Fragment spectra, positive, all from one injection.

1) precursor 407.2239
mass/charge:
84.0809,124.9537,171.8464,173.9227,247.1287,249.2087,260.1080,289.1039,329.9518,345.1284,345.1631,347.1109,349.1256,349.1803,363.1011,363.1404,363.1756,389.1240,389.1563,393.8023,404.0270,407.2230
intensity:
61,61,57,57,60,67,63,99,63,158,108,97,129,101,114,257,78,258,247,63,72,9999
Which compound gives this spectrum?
Not annotated. tR 3.9 min.

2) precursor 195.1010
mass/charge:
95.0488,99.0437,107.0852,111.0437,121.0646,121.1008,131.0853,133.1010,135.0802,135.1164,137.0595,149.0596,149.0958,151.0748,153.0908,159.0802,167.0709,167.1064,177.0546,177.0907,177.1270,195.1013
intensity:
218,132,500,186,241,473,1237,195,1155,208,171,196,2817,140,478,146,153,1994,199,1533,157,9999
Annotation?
C11H15O3+; most likely C11H14O3 as [M+H]+. No structure assigned. tR 3.9 min.

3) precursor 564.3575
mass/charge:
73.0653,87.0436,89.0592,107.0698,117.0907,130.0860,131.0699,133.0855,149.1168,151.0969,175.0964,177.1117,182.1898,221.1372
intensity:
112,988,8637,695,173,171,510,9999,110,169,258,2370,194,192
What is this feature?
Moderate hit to dodecaethylene glycol, OCCOCCOCCOCCOCCOCCOCCOCCOCCOCCOCCOCCO; C24H50O13 as [M+NH4]+. The formula is firmer than the structure. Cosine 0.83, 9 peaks. tR 4.0 min.

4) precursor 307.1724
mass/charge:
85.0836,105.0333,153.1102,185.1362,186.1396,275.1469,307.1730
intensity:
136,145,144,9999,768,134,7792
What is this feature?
Unassigned. tR 4.1 min.

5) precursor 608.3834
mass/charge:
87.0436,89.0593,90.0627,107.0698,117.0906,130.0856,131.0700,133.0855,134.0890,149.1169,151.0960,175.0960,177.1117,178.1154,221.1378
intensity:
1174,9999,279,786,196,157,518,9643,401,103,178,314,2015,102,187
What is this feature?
Formula C26H54O14, ion [M+NH4]+. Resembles HO-PEG13-OH (OCCOCCOCCOCCOCCOCCOCCOCCOCCOCCOCCOCCOCCO) but not peak for peak; possibly an isomer. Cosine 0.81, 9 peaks. tR 4.2 min.

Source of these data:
Source given for the study: environmental samples
Instrument: LTQ Orbitrap Elite
Run details: latitude and longitude as deposited: 32.87 N, 117.25 W; method: LC-MS/MS positive mode, LTQ Orbitrap Elite; setting: coastal air; material: aerosol
Study: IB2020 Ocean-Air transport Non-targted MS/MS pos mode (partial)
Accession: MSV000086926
